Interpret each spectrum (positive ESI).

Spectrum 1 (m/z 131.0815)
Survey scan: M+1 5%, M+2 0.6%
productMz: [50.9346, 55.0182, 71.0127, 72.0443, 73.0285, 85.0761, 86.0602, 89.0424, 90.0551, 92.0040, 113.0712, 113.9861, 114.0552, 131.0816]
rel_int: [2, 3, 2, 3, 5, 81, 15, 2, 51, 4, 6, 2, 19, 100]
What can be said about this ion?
Ion formula C5H11N2O2+; adduct and structure open. Likely class: Carboxylic acids and derivatives. Confidence 1.00. RT = 9.8 min Energy setting: 53.
Fragment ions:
- 55.0182 C3H3O+
- 73.0285 C3H5O2+
- 85.0761 C4H9N2+
- 86.0602 C4H8NO+
- 90.0551 C3H8NO2+
- 113.0712 C5H9N2O+
- 114.0552 C5H8NO2+
- 131.0816 C5H11N2O2+ (precursor)

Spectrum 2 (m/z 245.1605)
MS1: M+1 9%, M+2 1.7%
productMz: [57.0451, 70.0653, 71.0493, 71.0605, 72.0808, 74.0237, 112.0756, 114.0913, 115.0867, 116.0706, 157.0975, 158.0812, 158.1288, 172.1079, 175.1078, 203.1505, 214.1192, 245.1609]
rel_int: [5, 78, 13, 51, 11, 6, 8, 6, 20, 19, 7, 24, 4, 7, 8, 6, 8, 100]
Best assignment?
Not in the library, but it fragments like Symmetric dimethylarginine (CN=C(NC)NCCCC(N)C(=O)O) offset by +42.0106 = +C2H2O. Likely C10H20N4O3, observed as [M+H]+. Reads as an acetyl group added. The link is tentative. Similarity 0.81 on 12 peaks. RT = 9.8 min Energy setting: 53.
Fragment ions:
- 57.0451 C2H5N2+
- 70.0653 C4H8N+
- 71.0493 C4H7O+
- 71.0605 C3H7N2+
- 72.0808 C4H10N+
- 112.0756 C6H10NO+
- 114.0913 C6H12NO+
- 115.0867 C5H11N2O+
- 116.0706 C5H10NO2+
- 157.0975 C7H13N2O2+
- 158.0812 C7H12NO3+
- 158.1288 C7H16N3O+
- 172.1079 C7H14N3O2+
- 175.1078 C7H15N2O3+
- 203.1505 C8H19N4O2+
- 214.1192 C9H16N3O3+
- 245.1609 C10H21N4O3+ (precursor)

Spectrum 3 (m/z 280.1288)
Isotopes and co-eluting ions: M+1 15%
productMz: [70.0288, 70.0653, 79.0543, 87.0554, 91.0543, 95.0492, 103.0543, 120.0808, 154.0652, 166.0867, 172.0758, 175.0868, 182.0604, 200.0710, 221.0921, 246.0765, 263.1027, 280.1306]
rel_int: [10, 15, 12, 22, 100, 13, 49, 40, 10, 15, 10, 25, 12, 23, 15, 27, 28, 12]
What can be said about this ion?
Tentative: asparaginyl-phenylalanine (C13H17N3O4, [M+H]+), c1ccccc1CC(NC(=O)C(N)CC(N)=O)C(=O)O, or a close isomer. RT = 9.8 min Energy setting: 53.
Fragment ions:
- 70.0288 C3H4NO+
- 70.0653 C4H8N+
- 87.0554 C3H7N2O+
- 91.0543 C7H7+
- 103.0543 C8H7+
- 120.0808 C8H10N+
- 166.0867 C9H12NO2+
- 172.0758 C11H10NO+
- 175.0868 C10H11N2O+
- 182.0604 C12H8NO+
- 200.0710 C12H10NO2+
- 221.0921 C11H13N2O3+
- 263.1027 C13H15N2O4+
- 280.1306 C13H18N3O4+ (precursor)

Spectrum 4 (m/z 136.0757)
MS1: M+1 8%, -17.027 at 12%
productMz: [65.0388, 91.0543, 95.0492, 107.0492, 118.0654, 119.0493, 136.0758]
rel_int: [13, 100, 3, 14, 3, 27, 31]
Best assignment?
Ion formula C8H10NO+; adduct and structure open. May be an in-source fragment. Confidence 1.00. RT = 9.9 min Energy setting: 53.
Fragment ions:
- 65.0388 C5H5+
- 91.0543 C7H7+
- 107.0492 C7H7O+
- 119.0493 C8H7O+
- 136.0758 C8H10NO+ (precursor)

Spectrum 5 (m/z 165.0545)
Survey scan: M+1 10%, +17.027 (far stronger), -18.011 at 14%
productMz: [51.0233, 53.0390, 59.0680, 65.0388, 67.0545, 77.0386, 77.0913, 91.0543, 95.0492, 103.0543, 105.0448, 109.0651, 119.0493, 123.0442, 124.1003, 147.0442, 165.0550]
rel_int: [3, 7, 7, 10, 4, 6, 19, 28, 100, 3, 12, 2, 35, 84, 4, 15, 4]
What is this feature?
Ion formula C9H9O3+; adduct and structure open. Confidence 1.00. RT = 9.9 min Energy setting: 53.
Fragment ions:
- 53.0390 C4H5+
- 65.0388 C5H5+
- 77.0386 C6H5+
- 91.0543 C7H7+
- 95.0492 C6H7O+
- 119.0493 C8H7O+
- 123.0442 C7H7O2+
- 147.0442 C9H7O2+
- 165.0550 C9H9O3+ (precursor)

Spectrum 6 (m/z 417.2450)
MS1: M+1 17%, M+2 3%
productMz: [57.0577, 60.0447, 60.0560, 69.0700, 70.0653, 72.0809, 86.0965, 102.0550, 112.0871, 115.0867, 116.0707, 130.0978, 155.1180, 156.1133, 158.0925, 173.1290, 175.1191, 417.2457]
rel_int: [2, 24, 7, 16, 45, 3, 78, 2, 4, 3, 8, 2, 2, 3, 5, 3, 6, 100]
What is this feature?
Likely formula C17H32N6O6 ([M+H]+, ion C17H33N6O6+). Likely class: Polypeptides. Confidence 0.99. RT = 9.9 min Energy setting: 53.
Fragment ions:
- 60.0447 C2H6NO+
- 69.0700 C5H9+
- 70.0653 C4H8N+
- 86.0965 C5H12N+
- 112.0871 C5H10N3+
- 116.0707 C5H10NO2+
- 158.0925 C6H12N3O2+
- 175.1191 C6H15N4O2+
- 417.2457 C17H33N6O6+ (precursor)

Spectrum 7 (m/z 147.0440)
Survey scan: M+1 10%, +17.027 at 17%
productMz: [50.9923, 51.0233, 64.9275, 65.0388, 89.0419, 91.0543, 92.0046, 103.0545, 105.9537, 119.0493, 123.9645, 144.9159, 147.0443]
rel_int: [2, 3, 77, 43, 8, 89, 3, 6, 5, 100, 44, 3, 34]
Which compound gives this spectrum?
Ion formula C9H7O2+; adduct and structure open. May be an in-source fragment. Confidence 1.00. RT = 9.9 min Energy setting: 53.
Fragment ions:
- 65.0388 C5H5+
- 91.0543 C7H7+
- 103.0545 C8H7+
- 119.0493 C8H7O+
- 147.0443 C9H7O2+ (precursor)

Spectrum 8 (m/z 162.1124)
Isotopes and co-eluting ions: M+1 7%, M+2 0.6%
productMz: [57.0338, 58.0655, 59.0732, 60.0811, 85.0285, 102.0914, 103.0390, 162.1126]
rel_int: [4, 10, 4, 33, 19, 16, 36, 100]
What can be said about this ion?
Ion formula C7H16NO3+; adduct and structure open. Likely class: Organonitrogen compounds. Confidence 1.00. RT = 10.0 min Energy setting: 53.
Fragment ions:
- 57.0338 C3H5O+
- 58.0655 C3H8N+
- 60.0811 C3H10N+
- 85.0285 C4H5O2+
- 102.0914 C5H12NO+
- 103.0390 C4H7O3+
- 162.1126 C7H16NO3+ (precursor)

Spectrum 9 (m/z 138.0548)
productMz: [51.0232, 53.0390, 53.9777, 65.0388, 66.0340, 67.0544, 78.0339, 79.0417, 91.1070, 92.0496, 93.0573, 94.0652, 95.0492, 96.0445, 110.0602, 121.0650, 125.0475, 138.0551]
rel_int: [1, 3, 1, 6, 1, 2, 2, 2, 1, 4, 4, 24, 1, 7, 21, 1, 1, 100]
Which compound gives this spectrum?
Ion formula C7H8NO2+; adduct and structure open. Confidence 1.00. RT = 10.0 min Energy setting: 53.
Fragment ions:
- 53.0390 C4H5+
- 65.0388 C5H5+
- 67.0544 C5H7+
- 78.0339 C5H4N+
- 92.0496 C6H6N+
- 93.0573 C6H7N+•
- 94.0652 C6H8N+
- 96.0445 C5H6NO+
- 110.0602 C6H8NO+
- 138.0551 C7H8NO2+ (precursor)

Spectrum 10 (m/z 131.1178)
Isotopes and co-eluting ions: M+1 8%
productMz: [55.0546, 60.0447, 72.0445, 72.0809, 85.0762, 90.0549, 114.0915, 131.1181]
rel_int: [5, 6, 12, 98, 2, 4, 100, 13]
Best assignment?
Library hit: N-acetylputrescine; C6H14N2O; [M+H]+; CC(=O)NCCCCN. Belongs to Carboximidic acids and derivatives. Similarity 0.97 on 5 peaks. RT = 10.1 min Energy setting: 53.
Fragment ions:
- 55.0546 C4H7+
- 60.0447 C2H6NO+
- 72.0445 C3H6NO+
- 72.0809 C4H10N+
- 114.0915 C6H12NO+
- 131.1181 C6H15N2O+ (precursor)

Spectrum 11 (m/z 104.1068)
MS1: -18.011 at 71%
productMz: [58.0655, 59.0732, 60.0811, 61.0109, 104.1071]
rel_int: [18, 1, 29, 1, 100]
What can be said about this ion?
Best structure, with high confidence: Choline, C[N+](C)(C)CCO (C5H14NO, [M]+). Confidence 0.92. RT = 10.1 min Energy setting: 53.
Fragment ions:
- 58.0655 C3H8N+ dimethyliminium
- 60.0811 C3H10N+ protonated trimethylamine
- 104.1071 C5H14NO+ (precursor)
Chance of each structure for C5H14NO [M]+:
- 0.92 Choline, C[N+](C)(C)CCO
- 0.08 other

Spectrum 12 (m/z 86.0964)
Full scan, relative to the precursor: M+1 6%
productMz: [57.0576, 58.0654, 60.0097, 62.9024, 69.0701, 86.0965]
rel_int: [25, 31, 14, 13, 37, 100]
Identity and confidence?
Ion formula C5H12N+; adduct and structure open. Confidence 1.00. RT = 10.2 min Energy setting: 53.
Fragment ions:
- 58.0654 C3H8N+
- 69.0701 C5H9+
- 86.0965 C5H12N+ (precursor)

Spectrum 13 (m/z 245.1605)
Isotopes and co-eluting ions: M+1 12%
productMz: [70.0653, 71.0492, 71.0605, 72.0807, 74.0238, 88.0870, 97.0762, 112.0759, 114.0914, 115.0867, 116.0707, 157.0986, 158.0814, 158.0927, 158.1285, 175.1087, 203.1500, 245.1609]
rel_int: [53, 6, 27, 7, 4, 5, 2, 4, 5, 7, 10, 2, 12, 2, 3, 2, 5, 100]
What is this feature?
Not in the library, but it fragments like Symmetric dimethylarginine (CN=C(NC)NCCCC(N)C(=O)O) offset by +42.0106 = +C2H2O. Ion C10H21N4O3+, neutral C10H20N4O3. The scaffold is a hypothesis. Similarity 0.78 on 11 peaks. RT = 10.2 min Energy setting: 53.
Fragment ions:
- 70.0653 C4H8N+
- 71.0492 C4H7O+
- 71.0605 C3H7N2+
- 72.0807 C4H10N+
- 88.0870 C3H10N3+
- 97.0762 C5H9N2+
- 112.0759 C6H10NO+
- 114.0914 C6H12NO+
- 115.0867 C5H11N2O+
- 116.0707 C5H10NO2+
- 158.0814 C7H12NO3+
- 158.1285 C7H16N3O+
- 175.1087 C7H15N2O3+
- 203.1500 C8H19N4O2+
- 245.1609 C10H21N4O3+ (precursor)

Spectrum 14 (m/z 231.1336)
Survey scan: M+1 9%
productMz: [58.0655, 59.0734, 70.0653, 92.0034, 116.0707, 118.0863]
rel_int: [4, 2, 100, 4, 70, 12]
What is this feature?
Ion formula C10H19N2O4+; adduct and structure open. Likely class: Carboxylic acids and derivatives. Confidence 0.99. RT = 10.2 min Energy setting: 53.
Fragment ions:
- 70.0653 C4H8N+
- 116.0707 C5H10NO2+
- 118.0863 C5H12NO2+

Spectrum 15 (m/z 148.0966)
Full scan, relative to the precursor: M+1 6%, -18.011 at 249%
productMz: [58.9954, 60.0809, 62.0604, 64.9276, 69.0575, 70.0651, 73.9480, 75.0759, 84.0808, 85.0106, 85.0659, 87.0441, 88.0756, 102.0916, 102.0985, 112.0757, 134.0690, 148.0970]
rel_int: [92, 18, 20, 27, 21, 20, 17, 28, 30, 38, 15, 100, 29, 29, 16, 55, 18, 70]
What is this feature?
Ion formula C6H14NO3+; adduct and structure open. Confidence 0.95. RT = 10.3 min Energy setting: 53.
Fragment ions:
- 60.0809 C3H10N+
- 62.0604 C2H8NO+
- 70.0651 C4H8N+
- 84.0808 C5H10N+
- 87.0441 C4H7O2+
- 88.0756 C4H10NO+
- 102.0916 C5H12NO+
- 112.0757 C6H10NO+
- 148.0970 C6H14NO3+ (precursor)

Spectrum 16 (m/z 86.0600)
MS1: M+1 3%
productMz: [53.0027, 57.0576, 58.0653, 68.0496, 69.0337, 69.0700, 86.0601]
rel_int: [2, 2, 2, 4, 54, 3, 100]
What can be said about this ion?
Ion formula C4H8NO+; adduct and structure open. Confidence 1.00. RT = 10.3 min Energy setting: 53.
Fragment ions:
- 68.0496 C4H6N+
- 69.0337 C4H5O+
- 86.0601 C4H8NO+ (precursor)

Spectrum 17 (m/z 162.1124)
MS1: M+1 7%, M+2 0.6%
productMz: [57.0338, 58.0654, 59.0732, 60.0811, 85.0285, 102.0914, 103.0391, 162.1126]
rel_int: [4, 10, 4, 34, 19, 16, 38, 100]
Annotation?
Ion formula C7H16NO3+; adduct and structure open. Likely class: Organonitrogen compounds. Confidence 1.00. RT = 10.4 min Energy setting: 53.
Fragment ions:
- 57.0338 C3H5O+
- 58.0654 C3H8N+
- 60.0811 C3H10N+
- 85.0285 C4H5O2+
- 102.0914 C5H12NO+
- 103.0391 C4H7O3+
- 162.1126 C7H16NO3+ (precursor)

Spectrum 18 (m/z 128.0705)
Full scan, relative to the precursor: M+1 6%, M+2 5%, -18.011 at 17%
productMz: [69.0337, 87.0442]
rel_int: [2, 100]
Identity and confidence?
Ion formula C6H10NO2+; adduct and structure open. Confidence 1.00. RT = 10.4 min Energy setting: 53.
Fragment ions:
- 87.0442 C4H7O2+

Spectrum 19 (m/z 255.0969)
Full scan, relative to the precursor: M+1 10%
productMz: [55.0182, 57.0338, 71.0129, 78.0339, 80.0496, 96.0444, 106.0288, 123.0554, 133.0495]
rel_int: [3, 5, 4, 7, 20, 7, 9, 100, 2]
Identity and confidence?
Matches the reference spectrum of Nicotinamide riboside. Formula C11H15N2O5, ion [M]+, structure NC(=O)c1ccc[n+](C2OC(CO)C(O)C2O)c1. (Organic oxygen compounds / Organooxygen compounds). RT = 10.4 min Energy setting: 53.
Fragment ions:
- 55.0182 C3H3O+
- 57.0338 C3H5O+
- 71.0129 C3H3O2+
- 78.0339 C5H4N+
- 80.0496 C5H6N+
- 96.0444 C5H6NO+
- 106.0288 C6H4NO+
- 123.0554 C6H7N2O+

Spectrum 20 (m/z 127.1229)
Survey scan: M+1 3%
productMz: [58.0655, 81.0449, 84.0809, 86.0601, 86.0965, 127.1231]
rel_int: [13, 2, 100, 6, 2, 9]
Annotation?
Likely formula C7H14N2 ([M+H]+, ion C7H15N2+). Confidence 0.72. RT = 10.5 min Energy setting: 53.
Fragment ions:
- 58.0655 C3H8N+
- 84.0809 C5H10N+
- 127.1231 C7H15N2+ (precursor)

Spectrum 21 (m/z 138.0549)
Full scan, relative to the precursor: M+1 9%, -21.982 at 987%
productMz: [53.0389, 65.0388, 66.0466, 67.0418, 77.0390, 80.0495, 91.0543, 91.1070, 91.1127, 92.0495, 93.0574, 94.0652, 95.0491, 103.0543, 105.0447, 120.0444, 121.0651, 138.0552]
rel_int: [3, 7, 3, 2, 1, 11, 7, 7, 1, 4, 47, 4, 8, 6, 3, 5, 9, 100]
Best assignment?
Ion formula C7H8NO2+; adduct and structure open. Likely class: Pyridines and derivatives. Confidence 1.00. RT = 10.5 min Energy setting: 53.
Fragment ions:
- 53.0389 C4H5+
- 65.0388 C5H5+
- 80.0495 C5H6N+
- 92.0495 C6H6N+
- 93.0574 C6H7N+•
- 94.0652 C6H8N+
- 95.0491 C6H7O+
- 120.0444 C7H6NO+
- 138.0552 C7H8NO2+ (precursor)

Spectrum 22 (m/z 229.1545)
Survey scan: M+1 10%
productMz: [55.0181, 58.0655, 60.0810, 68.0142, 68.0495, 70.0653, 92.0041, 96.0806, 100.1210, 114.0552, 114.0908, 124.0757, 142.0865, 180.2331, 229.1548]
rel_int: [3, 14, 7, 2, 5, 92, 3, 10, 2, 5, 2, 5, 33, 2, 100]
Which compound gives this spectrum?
Ion formula C11H21N2O3+; adduct and structure open. Likely class: Carboxylic acids and derivatives. Confidence 0.99. RT = 10.8 min Energy setting: 53.
Fragment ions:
- 58.0655 C3H8N+
- 60.0810 C3H10N+
- 68.0495 C4H6N+
- 70.0653 C4H8N+
- 96.0806 C6H10N+
- 114.0552 C5H8NO2+
- 124.0757 C7H10NO+
- 142.0865 C7H12NO2+
- 229.1548 C11H21N2O3+ (precursor)
Chance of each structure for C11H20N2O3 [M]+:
- 0.30 Tmap, CC(C(=O)N1CCCC1C(=O)[O-])[N+](C)(C)C
- 0.70 other

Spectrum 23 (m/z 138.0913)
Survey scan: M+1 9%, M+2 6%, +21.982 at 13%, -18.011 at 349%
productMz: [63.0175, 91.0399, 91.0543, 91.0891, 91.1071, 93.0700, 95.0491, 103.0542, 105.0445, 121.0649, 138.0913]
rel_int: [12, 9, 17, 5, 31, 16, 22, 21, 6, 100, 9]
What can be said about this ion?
Ion formula C8H12NO+; adduct and structure open. Confidence 1.00. RT = 10.9 min Energy setting: 53.
Fragment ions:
- 91.0543 C7H7+
- 93.0700 C7H9+
- 95.0491 C6H7O+
- 103.0542 C8H7+
- 121.0649 C8H9O+
- 138.0913 C8H12NO+ (precursor)

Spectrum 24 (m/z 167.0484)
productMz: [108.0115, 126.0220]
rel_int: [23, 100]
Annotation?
Ion formula C4H11N2O3S+; adduct and structure open. Likely class: Organic sulfonic acids and derivatives. Confidence 0.99. RT = 10.9 min Energy setting: 53.
Fragment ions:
- 108.0115 C2H6NO2S+
- 126.0220 C2H8NO3S+

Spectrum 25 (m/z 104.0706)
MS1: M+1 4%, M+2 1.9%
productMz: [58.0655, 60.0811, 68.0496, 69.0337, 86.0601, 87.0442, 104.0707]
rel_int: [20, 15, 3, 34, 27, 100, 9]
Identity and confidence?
[M+H]+, C4H9NO2, NCCCC(=O)O, gamma-Aminobutyric acid [level 2] The spectrum does not separate it from 3-aminoisobutanoic acid (CC(CN)C(=O)O). Compound class: Organic acids and derivatives / Carboxylic acids and derivatives. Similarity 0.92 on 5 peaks. RT = 10.9 min Energy setting: 53.
Fragment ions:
- 60.0811 C3H10N+
- 68.0496 C4H6N+
- 69.0337 C4H5O+
- 86.0601 C4H8NO+
- 87.0442 C4H7O2+
- 104.0707 C4H10NO2+ (precursor)

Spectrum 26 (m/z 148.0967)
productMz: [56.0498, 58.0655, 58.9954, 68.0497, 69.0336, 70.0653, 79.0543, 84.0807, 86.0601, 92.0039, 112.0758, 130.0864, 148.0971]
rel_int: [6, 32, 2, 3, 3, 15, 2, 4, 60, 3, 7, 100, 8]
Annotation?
Ion formula C6H14NO3+; adduct and structure open. Confidence 1.00. RT = 11.0 min Energy setting: 53.
Fragment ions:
- 56.0498 C3H6N+
- 58.0655 C3H8N+
- 70.0653 C4H8N+
- 86.0601 C4H8NO+
- 112.0758 C6H10NO+
- 130.0864 C6H12NO2+
- 148.0971 C6H14NO3+ (precursor)

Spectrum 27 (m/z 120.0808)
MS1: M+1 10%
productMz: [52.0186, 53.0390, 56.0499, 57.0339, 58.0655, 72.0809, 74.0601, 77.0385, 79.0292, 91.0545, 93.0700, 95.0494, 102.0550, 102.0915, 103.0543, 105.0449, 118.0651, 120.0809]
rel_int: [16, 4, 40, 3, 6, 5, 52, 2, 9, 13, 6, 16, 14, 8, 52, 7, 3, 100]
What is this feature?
Ion formula C8H10N+; adduct and structure open. Confidence 1.00. RT = 11.1 min Energy setting: 53.
Fragment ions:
- 52.0186 C3H2N+
- 53.0390 C4H5+
- 56.0499 C3H6N+
- 77.0385 C6H5+
- 91.0545 C7H7+
- 93.0700 C7H9+
- 103.0543 C8H7+
- 120.0809 C8H10N+ (precursor)

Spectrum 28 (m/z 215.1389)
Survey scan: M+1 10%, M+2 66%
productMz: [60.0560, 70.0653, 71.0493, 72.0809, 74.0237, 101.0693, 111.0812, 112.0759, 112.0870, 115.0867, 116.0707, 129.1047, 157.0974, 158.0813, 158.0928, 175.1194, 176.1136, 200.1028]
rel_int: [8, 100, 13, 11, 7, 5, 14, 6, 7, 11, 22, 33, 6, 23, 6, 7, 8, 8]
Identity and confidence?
Ion formula C10H19N2O3+; adduct and structure open. Likely class: Carboxylic acids and derivatives. Confidence 0.93. RT = 11.1 min Energy setting: 53.
Fragment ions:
- 70.0653 C4H8N+
- 71.0493 C4H7O+
- 72.0809 C4H10N+
- 74.0237 C2H4NO2+
- 111.0812 C7H11O+
- 112.0759 C6H10NO+
- 115.0867 C5H11N2O+
- 116.0707 C5H10NO2+
- 157.0974 C7H13N2O2+
- 158.0813 C7H12NO3+

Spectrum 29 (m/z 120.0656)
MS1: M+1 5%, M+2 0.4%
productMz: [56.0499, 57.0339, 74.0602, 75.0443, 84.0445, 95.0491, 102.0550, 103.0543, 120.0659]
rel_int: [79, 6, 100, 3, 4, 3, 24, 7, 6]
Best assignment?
Likely formula C4H9NO3 ([M+H]+, ion C4H10NO3+). Likely class: Carboxylic acids and derivatives. Confidence 1.00. RT = 11.1 min Energy setting: 53.
Fragment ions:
- 56.0499 C3H6N+
- 57.0339 C3H5O+
- 74.0602 C3H8NO+
- 84.0445 C4H6NO+
- 102.0550 C4H8NO2+
- 120.0659 C4H10NO3+ (precursor)
Chance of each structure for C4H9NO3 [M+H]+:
- 0.16 threonine, CC(O)C(N)C(=O)O
- 0.84 other

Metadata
Species: Mus musculus
Mass spectrometer: Thermo Q Exactive Orbitrap
Treatment: intracerebroventricular leptin
Time: 4 h after injection
Material: duodenum intestinal content
Dose: 3 µg per mouse
Sample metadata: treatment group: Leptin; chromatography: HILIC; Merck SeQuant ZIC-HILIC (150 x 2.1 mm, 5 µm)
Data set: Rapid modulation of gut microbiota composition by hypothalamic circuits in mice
